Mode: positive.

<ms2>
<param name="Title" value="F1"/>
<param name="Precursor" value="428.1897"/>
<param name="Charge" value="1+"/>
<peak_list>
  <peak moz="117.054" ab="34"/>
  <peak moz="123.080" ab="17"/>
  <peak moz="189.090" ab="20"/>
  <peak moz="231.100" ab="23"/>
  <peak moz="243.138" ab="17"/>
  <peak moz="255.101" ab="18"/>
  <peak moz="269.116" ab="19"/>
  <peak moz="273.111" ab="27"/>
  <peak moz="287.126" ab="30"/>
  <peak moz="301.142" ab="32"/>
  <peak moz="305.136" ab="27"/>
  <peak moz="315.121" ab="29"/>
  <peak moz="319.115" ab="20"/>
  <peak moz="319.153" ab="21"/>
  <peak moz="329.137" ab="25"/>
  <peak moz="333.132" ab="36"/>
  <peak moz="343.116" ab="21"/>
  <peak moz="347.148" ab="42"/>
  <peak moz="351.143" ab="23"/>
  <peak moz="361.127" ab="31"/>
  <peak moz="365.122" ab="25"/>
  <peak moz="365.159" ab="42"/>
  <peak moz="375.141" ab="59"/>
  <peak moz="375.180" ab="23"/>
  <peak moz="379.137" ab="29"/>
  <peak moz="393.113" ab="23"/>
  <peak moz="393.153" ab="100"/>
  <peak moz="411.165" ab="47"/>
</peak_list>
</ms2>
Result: Likely formula C20H26O9 ([M+NH4]+, ion C20H30NO9+). (p = 0.95). It comes off at 5.5 min.

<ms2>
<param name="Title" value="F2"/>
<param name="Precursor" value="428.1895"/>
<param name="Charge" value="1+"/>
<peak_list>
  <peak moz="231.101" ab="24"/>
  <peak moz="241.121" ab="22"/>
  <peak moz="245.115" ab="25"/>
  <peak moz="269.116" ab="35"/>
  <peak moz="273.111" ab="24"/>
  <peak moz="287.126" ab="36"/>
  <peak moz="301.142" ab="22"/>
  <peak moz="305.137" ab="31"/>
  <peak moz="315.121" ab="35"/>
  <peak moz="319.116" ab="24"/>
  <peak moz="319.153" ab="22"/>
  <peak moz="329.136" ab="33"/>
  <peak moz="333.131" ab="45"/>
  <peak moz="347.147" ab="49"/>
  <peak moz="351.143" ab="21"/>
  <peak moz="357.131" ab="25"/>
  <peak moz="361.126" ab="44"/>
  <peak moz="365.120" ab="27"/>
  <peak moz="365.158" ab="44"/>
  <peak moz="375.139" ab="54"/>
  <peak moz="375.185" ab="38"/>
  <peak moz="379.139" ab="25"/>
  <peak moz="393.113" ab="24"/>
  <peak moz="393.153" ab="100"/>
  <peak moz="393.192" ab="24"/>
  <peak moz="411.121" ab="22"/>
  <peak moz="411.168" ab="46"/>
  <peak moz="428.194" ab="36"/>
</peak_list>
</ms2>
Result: Likely formula C20H26O9 ([M+NH4]+, ion C20H30NO9+). (p = 0.97). It comes off at 5.6 min.

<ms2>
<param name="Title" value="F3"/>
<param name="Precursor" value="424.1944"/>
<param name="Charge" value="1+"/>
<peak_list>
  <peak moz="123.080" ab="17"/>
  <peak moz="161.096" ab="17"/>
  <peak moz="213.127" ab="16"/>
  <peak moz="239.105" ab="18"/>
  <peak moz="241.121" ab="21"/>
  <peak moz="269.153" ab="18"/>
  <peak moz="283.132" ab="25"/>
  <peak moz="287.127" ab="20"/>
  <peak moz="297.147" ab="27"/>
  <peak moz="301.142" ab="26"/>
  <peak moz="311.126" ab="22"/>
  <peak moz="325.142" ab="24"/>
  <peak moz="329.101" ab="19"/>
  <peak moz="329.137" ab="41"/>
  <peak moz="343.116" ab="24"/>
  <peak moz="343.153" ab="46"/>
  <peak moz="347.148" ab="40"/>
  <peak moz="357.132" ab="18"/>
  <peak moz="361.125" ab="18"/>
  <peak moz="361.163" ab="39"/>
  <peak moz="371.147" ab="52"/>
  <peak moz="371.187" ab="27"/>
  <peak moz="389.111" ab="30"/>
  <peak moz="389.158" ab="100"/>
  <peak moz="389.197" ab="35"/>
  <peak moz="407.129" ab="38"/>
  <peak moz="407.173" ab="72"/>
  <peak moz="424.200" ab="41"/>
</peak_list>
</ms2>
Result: Likely formula C21H26O8 ([M+NH4]+, ion C21H30NO8+). (p = 0.92). It comes off at 5.7 min.

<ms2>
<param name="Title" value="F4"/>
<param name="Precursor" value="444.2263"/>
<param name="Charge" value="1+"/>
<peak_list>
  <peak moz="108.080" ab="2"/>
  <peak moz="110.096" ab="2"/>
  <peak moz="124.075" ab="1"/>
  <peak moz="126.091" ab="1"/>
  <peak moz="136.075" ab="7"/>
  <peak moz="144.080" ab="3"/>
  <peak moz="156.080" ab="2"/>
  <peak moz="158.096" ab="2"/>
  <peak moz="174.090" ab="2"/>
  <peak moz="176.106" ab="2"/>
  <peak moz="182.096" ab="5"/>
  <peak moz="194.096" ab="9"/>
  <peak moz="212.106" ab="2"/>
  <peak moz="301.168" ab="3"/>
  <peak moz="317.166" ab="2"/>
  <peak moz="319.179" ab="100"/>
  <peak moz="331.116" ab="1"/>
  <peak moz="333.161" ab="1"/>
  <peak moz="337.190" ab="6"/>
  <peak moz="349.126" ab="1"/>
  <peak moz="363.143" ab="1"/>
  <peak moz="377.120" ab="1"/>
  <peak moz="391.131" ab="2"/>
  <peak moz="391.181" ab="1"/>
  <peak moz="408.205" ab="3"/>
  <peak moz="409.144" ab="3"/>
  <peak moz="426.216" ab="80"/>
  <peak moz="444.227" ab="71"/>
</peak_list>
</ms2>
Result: Ion formula C27H30N3O3+; adduct and structure open. (p = 0.99). It comes off at 5.5 min.

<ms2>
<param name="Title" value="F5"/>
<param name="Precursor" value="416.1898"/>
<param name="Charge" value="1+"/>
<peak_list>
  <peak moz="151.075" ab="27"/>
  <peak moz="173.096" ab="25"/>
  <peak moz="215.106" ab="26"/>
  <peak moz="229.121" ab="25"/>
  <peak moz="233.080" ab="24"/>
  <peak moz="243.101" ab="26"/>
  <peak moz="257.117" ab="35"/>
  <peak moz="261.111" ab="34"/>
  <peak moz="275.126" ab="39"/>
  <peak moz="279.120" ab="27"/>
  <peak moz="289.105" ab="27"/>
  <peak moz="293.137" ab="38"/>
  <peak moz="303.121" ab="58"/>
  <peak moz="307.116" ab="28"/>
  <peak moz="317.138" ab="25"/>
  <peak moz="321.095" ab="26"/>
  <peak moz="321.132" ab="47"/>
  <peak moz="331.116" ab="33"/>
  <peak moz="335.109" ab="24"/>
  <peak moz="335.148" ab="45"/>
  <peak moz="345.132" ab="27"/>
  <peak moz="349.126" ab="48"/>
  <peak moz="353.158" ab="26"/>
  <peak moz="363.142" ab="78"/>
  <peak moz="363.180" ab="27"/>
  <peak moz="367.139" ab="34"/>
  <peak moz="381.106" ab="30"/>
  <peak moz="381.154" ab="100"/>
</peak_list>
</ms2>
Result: Likely formula C19H26O9 ([M+NH4]+, ion C19H30NO9+). (p = 0.97). It comes off at 5.5 min.

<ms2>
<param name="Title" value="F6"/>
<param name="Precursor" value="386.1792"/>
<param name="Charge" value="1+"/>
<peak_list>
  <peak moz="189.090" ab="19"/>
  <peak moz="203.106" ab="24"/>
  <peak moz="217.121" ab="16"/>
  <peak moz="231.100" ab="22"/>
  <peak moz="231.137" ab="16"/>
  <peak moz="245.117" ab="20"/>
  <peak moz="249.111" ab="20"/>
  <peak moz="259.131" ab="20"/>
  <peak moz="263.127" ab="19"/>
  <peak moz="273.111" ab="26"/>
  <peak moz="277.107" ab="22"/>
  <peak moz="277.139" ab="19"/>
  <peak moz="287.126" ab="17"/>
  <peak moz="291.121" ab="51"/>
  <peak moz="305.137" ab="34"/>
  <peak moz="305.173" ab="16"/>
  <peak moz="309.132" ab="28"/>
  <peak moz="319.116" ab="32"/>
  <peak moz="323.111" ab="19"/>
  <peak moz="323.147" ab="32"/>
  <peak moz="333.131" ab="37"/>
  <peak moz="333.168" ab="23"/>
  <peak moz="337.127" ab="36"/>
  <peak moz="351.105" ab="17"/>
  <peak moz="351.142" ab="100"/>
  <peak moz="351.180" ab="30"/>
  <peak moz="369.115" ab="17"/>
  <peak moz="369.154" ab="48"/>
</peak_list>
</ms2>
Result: Likely formula C18H24O8 ([M+NH4]+, ion C18H28NO8+). (p = 0.98). It comes off at 5.6 min.

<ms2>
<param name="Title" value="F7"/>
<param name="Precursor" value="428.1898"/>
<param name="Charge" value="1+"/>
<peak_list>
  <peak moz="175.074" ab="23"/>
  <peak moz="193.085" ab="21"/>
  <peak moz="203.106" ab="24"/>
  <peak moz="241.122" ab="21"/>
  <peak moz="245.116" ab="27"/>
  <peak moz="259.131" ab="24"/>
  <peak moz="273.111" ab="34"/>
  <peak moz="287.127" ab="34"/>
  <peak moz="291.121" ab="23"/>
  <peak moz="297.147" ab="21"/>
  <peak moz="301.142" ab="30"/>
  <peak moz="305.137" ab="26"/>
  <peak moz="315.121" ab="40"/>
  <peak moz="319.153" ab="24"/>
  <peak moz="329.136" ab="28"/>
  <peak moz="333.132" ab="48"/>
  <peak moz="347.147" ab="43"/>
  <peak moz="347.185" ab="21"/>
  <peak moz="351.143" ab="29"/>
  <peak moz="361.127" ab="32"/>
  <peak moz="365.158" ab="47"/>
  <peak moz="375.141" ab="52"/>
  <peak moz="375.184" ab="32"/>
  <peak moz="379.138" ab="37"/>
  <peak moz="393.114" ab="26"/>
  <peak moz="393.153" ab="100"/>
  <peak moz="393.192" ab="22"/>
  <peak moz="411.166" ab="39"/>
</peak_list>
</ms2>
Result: Likely formula C20H26O9 ([M+NH4]+, ion C20H30NO9+). (p = 0.95). It comes off at 5.7 min.

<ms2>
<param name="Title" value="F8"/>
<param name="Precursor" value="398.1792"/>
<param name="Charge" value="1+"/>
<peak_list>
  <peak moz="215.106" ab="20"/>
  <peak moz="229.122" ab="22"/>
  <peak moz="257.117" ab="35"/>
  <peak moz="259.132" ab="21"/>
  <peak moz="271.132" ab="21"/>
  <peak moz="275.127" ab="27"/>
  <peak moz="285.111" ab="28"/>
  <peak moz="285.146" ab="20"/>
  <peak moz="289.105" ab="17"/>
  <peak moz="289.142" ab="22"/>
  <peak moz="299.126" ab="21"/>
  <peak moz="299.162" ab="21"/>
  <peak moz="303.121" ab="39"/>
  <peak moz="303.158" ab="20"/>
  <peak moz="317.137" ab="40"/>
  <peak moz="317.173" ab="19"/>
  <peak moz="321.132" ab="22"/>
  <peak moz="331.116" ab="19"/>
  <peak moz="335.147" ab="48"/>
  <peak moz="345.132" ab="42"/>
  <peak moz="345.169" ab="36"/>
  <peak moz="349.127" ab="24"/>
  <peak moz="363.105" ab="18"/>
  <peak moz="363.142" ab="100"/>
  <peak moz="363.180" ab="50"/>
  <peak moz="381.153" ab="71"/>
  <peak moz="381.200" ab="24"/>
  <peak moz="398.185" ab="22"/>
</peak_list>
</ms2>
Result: Likely formula C19H24O8 ([M+NH4]+, ion C19H28NO8+). (p = 0.98). It comes off at 5.6 min.

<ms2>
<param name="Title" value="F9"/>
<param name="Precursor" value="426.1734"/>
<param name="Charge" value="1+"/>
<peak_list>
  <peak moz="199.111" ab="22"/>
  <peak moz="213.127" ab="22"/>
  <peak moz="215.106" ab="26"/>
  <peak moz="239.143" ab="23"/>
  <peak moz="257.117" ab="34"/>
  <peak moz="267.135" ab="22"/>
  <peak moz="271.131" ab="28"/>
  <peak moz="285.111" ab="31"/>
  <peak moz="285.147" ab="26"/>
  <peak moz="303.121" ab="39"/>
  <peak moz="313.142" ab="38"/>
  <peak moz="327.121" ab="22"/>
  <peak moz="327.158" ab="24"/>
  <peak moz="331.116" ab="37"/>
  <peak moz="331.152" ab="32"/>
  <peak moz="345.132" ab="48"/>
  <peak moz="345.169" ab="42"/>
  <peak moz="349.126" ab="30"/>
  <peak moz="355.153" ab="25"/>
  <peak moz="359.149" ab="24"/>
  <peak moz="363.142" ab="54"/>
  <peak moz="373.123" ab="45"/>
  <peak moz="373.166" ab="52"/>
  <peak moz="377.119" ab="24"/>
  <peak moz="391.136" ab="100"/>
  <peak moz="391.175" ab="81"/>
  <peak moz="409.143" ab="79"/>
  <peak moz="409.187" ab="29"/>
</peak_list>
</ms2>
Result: Likely formula C20H24O9 ([M+NH4]+, ion C20H28NO9+). (p = 0.94). It comes off at 5.4 min.

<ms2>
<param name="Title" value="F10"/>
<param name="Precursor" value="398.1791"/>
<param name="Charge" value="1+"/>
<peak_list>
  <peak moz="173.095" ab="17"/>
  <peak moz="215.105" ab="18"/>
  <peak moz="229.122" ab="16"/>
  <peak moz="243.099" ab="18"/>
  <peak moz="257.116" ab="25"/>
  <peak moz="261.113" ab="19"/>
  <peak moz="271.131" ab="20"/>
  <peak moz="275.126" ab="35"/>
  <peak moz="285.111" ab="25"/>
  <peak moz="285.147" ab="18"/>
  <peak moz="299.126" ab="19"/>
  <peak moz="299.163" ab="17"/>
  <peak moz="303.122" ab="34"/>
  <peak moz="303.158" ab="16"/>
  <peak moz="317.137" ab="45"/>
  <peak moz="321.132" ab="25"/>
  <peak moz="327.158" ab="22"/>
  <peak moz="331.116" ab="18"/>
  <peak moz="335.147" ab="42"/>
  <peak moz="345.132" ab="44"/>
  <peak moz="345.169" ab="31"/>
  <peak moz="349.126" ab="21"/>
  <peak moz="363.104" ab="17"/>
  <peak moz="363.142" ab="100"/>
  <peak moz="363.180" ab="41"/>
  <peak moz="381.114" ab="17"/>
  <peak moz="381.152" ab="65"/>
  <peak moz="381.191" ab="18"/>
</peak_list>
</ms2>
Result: Likely formula C19H24O8 ([M+NH4]+, ion C19H28NO8+). (p = 0.94). It comes off at 5.4 min.

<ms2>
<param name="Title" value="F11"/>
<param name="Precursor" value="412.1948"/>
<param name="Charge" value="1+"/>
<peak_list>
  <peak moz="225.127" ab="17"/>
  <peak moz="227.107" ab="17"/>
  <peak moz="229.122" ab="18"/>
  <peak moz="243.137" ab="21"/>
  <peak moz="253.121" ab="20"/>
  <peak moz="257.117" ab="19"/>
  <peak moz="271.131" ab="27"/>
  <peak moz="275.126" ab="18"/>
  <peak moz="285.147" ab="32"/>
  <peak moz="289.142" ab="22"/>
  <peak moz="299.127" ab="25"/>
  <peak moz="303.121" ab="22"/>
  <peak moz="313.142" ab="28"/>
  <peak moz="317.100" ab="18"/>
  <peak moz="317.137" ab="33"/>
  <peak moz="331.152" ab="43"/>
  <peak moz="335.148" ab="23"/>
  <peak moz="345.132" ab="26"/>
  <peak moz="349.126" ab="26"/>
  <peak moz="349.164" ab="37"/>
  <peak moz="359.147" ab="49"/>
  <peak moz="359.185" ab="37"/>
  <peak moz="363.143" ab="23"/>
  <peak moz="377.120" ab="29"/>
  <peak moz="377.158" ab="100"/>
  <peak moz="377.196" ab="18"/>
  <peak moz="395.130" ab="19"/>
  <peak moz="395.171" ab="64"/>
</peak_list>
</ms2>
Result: Likely formula C20H26O8 ([M+NH4]+, ion C20H30NO8+). (p = 0.96). It comes off at 5.6 min.

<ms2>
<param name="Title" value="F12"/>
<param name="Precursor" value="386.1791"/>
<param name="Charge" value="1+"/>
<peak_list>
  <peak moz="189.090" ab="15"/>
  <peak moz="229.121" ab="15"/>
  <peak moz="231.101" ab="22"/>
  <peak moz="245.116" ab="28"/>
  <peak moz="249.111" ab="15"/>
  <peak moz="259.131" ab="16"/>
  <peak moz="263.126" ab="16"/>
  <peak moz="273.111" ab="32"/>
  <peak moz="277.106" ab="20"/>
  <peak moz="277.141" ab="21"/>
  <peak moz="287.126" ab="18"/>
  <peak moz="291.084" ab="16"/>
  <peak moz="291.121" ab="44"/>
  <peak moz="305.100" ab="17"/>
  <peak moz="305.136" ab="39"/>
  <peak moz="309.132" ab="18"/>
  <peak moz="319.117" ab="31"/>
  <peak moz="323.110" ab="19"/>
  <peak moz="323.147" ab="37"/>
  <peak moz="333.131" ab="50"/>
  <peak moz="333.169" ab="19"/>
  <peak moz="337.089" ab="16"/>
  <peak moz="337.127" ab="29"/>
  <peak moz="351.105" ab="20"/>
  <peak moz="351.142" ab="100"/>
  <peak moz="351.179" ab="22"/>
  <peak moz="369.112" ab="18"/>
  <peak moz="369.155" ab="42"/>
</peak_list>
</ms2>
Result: Likely formula C18H24O8 ([M+NH4]+, ion C18H28NO8+). (p = 0.98). It comes off at 5.5 min.

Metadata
Source given for the study: environmental samples
Instrument: Q Exactive
This injection: extract: solid phase extraction (PPL), methanol; setting: Amazon rain-forest soil; material: soil dissolved organic matter; method: C18 reverse phase, positive mode, Q Exactive
Project: Soil DOM
Tags: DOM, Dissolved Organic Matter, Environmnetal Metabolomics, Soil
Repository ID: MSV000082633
